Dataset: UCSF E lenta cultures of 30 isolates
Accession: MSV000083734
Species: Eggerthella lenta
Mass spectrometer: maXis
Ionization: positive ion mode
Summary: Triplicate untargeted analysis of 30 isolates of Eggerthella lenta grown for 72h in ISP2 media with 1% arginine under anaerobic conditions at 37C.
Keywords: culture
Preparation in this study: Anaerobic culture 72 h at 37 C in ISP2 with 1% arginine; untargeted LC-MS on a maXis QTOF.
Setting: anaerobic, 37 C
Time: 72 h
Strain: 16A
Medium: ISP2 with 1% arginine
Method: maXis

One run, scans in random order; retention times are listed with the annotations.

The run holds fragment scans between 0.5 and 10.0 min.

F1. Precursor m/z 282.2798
79.0553;8.4 81.0710;6.6(C6H9+) 83.0852;20.6(C6H11+ (loss of C12H25NO)) 85.1005;8.7(C6H13+ (loss of C12H23NO)) 86.0613;3.7 93.0713;4.0 95.0848;11.1(C7H11+ (loss of C11H25NO)) 97.0648;9.1(C6H9O+ (loss of C12H27N)) 97.1013;24.5(C7H13+ (loss of C11H23NO)) 100.0757;8.9(C5H10NO+ (loss of C13H26)) 107.0854;4.6(C8H11+ (loss of C10H25NO)) 109.1014;6.1(C8H13+ (loss of C10H23NO)) 111.0795;15.9 111.1171;12.1(C8H15+ (loss of C10H21NO)) 114.0923;16.1(C6H12NO+ (loss of C12H24)) 121.1002;10.7 123.1156;5.5 125.0943;4.0 125.1325;6.0(C9H17+ (loss of C9H19NO)) 126.1373;4.7 128.1082;13.2(C7H14NO+ (loss of C11H22)) 135.1171;9.8(C10H15+ (loss of C8H21NO)) 142.1288;4.8 151.1503;6.4 156.1385;6.0(C9H18NO+ (loss of C9H18)) 163.1468;4.4 167.1423;6.5(C11H19O+ (loss of C7H17N)) 177.1704;3.7 191.1810;5.1 209.1885;4.9 212.2038;5.1 247.2427;25.7(C18H31+ (loss of H2O + NH3)) 248.2432;5.1 265.2534;35.7(C18H33O+ (loss of NH3)) 266.2535;7.3 282.2802;100.0(precursor)
Interpretation: [M+H]+ of C18H35NO. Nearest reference: FA 18:1 amide; the fit is partial. Double-bond position and branching are not determined. Belongs to fatty acid amide. tR 6.53 min.

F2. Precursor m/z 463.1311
99.0461;10.8 123.0384;22.3(C3H8FN2S+) 123.1184;19.3 139.1114;15.5(C9H15O+) 149.0475;12.5 153.0572;16.0(C11H7N+•) 162.9692;16.0(C5F3NS+•) 163.0779;11.3 164.1262;14.0 167.0540;19.3(C6H12FO2S+) 168.9604;10.8 191.0006;34.1 193.0885;10.8 197.0850;10.8 207.0323;35.1 223.0681;36.6 224.0642;40.8 225.0455;100.0 248.9872;34.3 250.9722;19.8 255.1165;19.3 265.0200;27.1 267.0028;17.3 269.1414;19.3 281.0555;51.4 283.0311;25.6 285.0110;16.0 299.0659;66.4 319.1825;11.3 329.1629;15.5 355.0676;43.6 356.0716;13.5 461.2205;13.8 461.2476;29.8 461.2886;12.3 461.3313;19.8
Interpretation: The ion is C23H22F3N2O3S+. tR 8.37 min.

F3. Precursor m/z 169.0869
81.0692;14.5(C6H9+ (loss of C3H4O3)) 83.0863;12.4(C6H11+ (loss of C3H2O3)) 93.0713;11.3 97.0645;19.9(C6H9O+ (loss of C3H4O2)) 99.0297;12.1 99.0815;12.8(C6H11O+ (loss of C3H2O2)) 109.0649;66.3(C7H9O+ (loss of C2H4O2)) 109.0978;11.7 110.0689;11.3 111.0803;23.8(C7H11O+ (loss of C2H2O2)) 117.9505;10.3 119.9547;9.6 122.9763;11.3 123.0414;7.8 123.0807;33.7(C8H11O+ (loss of CH2O2)) 125.0966;10.6(C8H13O+ (loss of CO2)) 127.0761;29.8(C7H11O2+ (loss of C2H2O)) 133.1621;9.2 134.1461;3.9 150.0550;9.6 151.0734;11.3 151.1075;10.3 152.0417;13.5 153.0465;9.9 169.0855;100.0(precursor)
Interpretation: The ion is C9H13O3+. tR 9.30 min.

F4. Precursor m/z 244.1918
81.0689;4.2 101.0589;4.3(C5H9O2+ (loss of C8H17NO)) 163.1491;9.0(C12H19+ (loss of CH7NO3)) 169.0858;4.7 170.0970;13.6 181.1595;4.5(C12H21O+ (loss of CH5NO2)) 198.0926;16.1 198.1863;7.2(C12H24NO+ (loss of CH2O2)) 208.1716;13.4 216.1016;20.4 226.1812;100.0(C13H24NO2+ (loss of H2O)) 227.1839;9.9
Interpretation: C13H26NO3+; most likely C13H25NO3 as [M+H]+. No structure assigned. tR 3.22 min.

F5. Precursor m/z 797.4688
85.0285;9.2(C4H5O2+) 91.0384;9.3(C3H7O3+) 95.0858;13.0(C7H11+) 97.0259;7.1 121.1009;9.3(C9H13+) 133.1010;10.9(C10H13+) 135.1145;9.0 141.0189;70.4(C6H5O4+) 147.1167;11.0(C11H15+) 149.1332;9.8(C11H17+) 159.0312;12.3 161.1316;10.6 163.0644;9.2 165.1287;9.5(C11H17O+) 175.1494;9.2(C13H19+) 177.0421;15.3 177.1670;7.1 189.1647;15.2(C14H21+) 193.1623;7.3 201.1652;16.1(C15H21+) 203.1804;22.5(C15H23+) 207.1755;8.5(C14H23O+) 215.1802;10.7(C16H23+) 221.1897;13.8(C15H25O+) 233.1887;7.7 245.2240;7.0 377.2199;8.4(C18H33O8+) 423.3579;64.8 424.3669;19.1 441.3726;100.0(C30H49O2+) 442.3726;27.8 443.3743;9.4 581.4070;7.0(C33H57O8+) 599.3909;25.6 599.4367;10.2(C30H63O11+ (loss of C12H6O3)) 797.4750;9.0(precursor)
Interpretation: The ion is C42H69O14+. tR 3.77 min.
Ranked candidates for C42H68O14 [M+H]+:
  Soyasaponin III, CC1(C)CC(O)C2(C)CCC3(C)C(=CCC4C5(C)CCC(OC6OC(C(=O)O)C(O)C(O)C6OC6OC(CO)C(O)C(O)C6O)C(C)(CO)C5CCC43C)C2C1 (0.10)
  CC1(C)CCC2(CO)C(O)CC3(C)C(=CCC4C5(C)CCC(OC6OC(C(=O)O)C(O)C(OC7OC(CO)C(O)C(O)C7O)C6O)C(C)(C)C5CCC43C)C2C1 (0.06)
  something else (0.84)

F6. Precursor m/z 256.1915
98.0602;35.5(C5H8NO+ (loss of C9H18O2)) 99.0882;7.6 108.0862;6.2 109.0636;8.3 109.1049;10.2 113.0614;7.6 113.1338;27.9 114.1479;7.6 115.0054;6.2 121.1007;7.6(C9H13+ (loss of C5H13NO3)) 126.0552;100.0(C6H8NO2+ (loss of C8H18O)) 127.0372;33.6 128.0519;12.4 129.0652;6.2 155.0703;8.8(C8H11O3+ (loss of C6H15N)) 163.0768;11.2 165.0915;7.9 172.9426;7.1 179.1045;8.1 181.0845;7.9 185.1026;7.9 195.0340;6.2 197.0389;10.0 197.0803;10.0 197.1172;6.4(C11H17O3+ (loss of C3H9N)) 203.0383;10.7 203.1155;6.9 212.2411;6.7 229.0700;9.3 237.1846;8.6 239.1641;7.1(C14H23O3+ (loss of NH3)) 243.1181;9.8 243.1649;8.3 245.0977;12.4 251.0953;10.7 252.0497;6.2
Interpretation: The ion is C14H26NO3+. tR 4.06 min.

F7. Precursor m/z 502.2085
84.0443;11.3(C4H6NO+) 84.0820;17.4 86.0969;68.1(C5H12N+) 110.0690;13.1 118.0664;13.6 120.0815;84.7(C8H10N+) 130.0674;17.6 132.0801;54.2(C9H10N+) 136.0737;15.5 142.0634;21.6 142.0843;12.2 144.0807;19.7(C10H10N+) 146.0615;39.6 159.0910;87.1(C10H11N2+) 170.0590;35.4(C9H6N4+•) 171.0952;11.3 188.0731;84.9 199.1796;27.3 205.0980;100.0(C11H13N2O2+) 206.0886;13.1(C5H12N5O4+) 206.1167;11.7 214.0958;18.5(C9H14N2O4+•) 225.1003;16.9 226.0972;11.3(C13H12N3O+) 227.1737;41.5 243.1348;11.5(C11H19N2O4+) 245.1857;27.9 260.1979;13.2 261.1615;24.9(C15H21N2O2+) 270.1264;34.2(C17H18O3+•) 279.1747;25.4(C20H23O+) 298.1201;30.2(C16H16N3O3+) 300.1377;12.5 313.1559;15.0(C18H21N2O3+ (loss of C9H7N3O2)) 499.2577;12.9 500.2764;20.9
Interpretation: C27H28N5O5+; most likely C27H27N5O5 as [M+H]+. No structure assigned. Class: Carboxylic acids and derivatives. tR 2.99 min.
Ranked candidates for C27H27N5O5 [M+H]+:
  O=C1CCC(C(=O)NC(Cc2c[nH]c3ccccc23)C(=O)NC(Cc2c[nH]c3ccccc23)C(=O)O)N1 (in silico) (0.14)
  something else (0.86)

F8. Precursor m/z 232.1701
86.0598;5.4(C4H8NO+ (loss of C11H14)) 97.0312;2.1 98.0590;6.6 100.0747;4.5 105.0706;1.5(C8H9+ (loss of C7H13NO)) 111.0776;1.4 115.0579;1.7 116.0840;1.9 119.0856;24.1(C9H11+ (loss of C6H11NO)) 120.0901;2.4 123.0786;1.6 126.0901;2.7 128.9908;1.3 135.0659;1.9 136.0869;1.5 139.0125;1.7 147.1199;2.0 148.0661;2.6 169.0922;1.4 169.1592;1.6 175.0287;1.5 176.9881;1.8 181.9828;1.3 187.0922;2.3 190.0767;1.5 193.0556;1.7 197.1393;1.8 199.0950;2.1 203.1410;1.4 204.0988;1.9 209.0087;1.6 209.0324;2.0 212.1028;2.0 216.1380;1.8(C14H18NO+ (loss of CH4)) 219.1768;2.2 232.1716;100.0(precursor)
Interpretation: The ion is C15H22NO+. tR 3.88 min.

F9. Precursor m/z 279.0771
177.0583;7.0 178.0612;3.0 205.0769;72.5(C14H9N2+ (loss of C2H2O3)) 206.0784;8.6 233.0701;31.6(C15H9N2O+ (loss of CH2O2)) 234.0739;5.0 251.0813;23.2(C15H11N2O2+ (loss of CO)) 252.0865;4.8 261.0691;18.6 266.9977;4.1 279.0771;100.0(precursor)
Interpretation: C16H11N2O3+; most likely C16H10N2O3 as [M+H]+. No structure assigned. tR 3.35 min.
Ranked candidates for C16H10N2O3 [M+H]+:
  1-(furan-3-yl)-9H-pyrido[3,4-b]indole-3-carboxylic acid, O=C(O)c1cc2c([nH]c3ccccc32)c(-c2ccoc2)n1 (0.16)
  Dehydroxymethylflazine, O=C(O)c1cc2c([nH]c3ccccc32)c(-c2ccco2)n1 (0.15)
  something else (0.69)

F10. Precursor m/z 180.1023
81.0680;4.7 83.0489;4.3(C5H7O+ (loss of C5H7NO)) 94.0734;4.0 97.0312;4.5 105.0353;4.7 111.0839;4.7 115.0339;8.8 119.0726;4.8 120.0810;100.0(C8H10N+ (loss of C2H4O2)) 121.0852;4.9 133.0417;6.5 136.9294;5.3 138.0876;4.3 139.9664;5.7 141.0538;4.4 149.0888;4.0 177.0473;4.2 177.0786;5.1 180.1015;24.1(precursor)
Interpretation: C10H14NO2+; most likely C10H13NO2 as [M+H]+. No structure assigned. tR 3.29 min.
Ranked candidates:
  Methyl l-phenylalaninate, COC(=O)C(N)Cc1ccccc1 as [M+H]+ (0.25)
  7-acetylretronecine, CC(=O)OC1CCN2CC=C(CO)C12 as [M+H-H2O]+ (0.03)
  something else (0.72)

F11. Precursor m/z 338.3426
81.0697;5.3(C6H9+) 83.0853;15.8(C6H11+) 85.1002;4.8 86.0600;3.5(C4H8NO+) 95.0849;10.1(C7H11+) 97.0658;3.4(C6H9O+) 97.1010;16.1(C7H13+) 100.0755;5.9(C5H10NO+) 107.0853;3.3(C8H11+) 109.1020;7.7(C8H13+) 111.0809;6.8(C7H11O+) 111.1168;12.4(C8H15+) 114.0910;8.2(C6H12NO+) 121.1009;7.5(C9H13+) 123.1168;4.8(C9H15+) 125.0970;3.4(C8H13O+) 125.1323;7.2(C9H17+) 128.1067;6.4(C7H14NO+) 135.1168;6.3(C10H15+) 139.1109;3.8 142.1219;3.9(C8H16NO+ (loss of C14H28)) 149.1331;5.1(C11H17+ (loss of C11H27NO)) 156.1390;6.4(C9H18NO+ (loss of C13H26)) 163.1481;5.9(C12H19+ (loss of C10H25NO)) 170.1537;4.3(C10H20NO+ (loss of C12H24)) 198.1864;4.5(C12H24NO+ (loss of C10H20)) 212.2024;5.3(C13H26NO+ (loss of C9H18)) 226.2192;3.9 240.2312;4.3(C15H30NO+ (loss of C7H14)) 254.2473;3.6(C16H32NO+ (loss of C6H12)) 268.2645;3.3(C17H34NO+ (loss of C5H10)) 303.3047;18.7(C22H39+ (loss of H2O + NH3)) 304.3068;3.9 321.3159;28.2(C22H41O+ (loss of NH3)) 322.3223;5.9 338.3430;100.0(precursor)
Interpretation: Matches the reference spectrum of FA 22:1 amide: C22H43NO, ion [M+H]+. Compound class: fatty acid amide. tR 7.95 min.
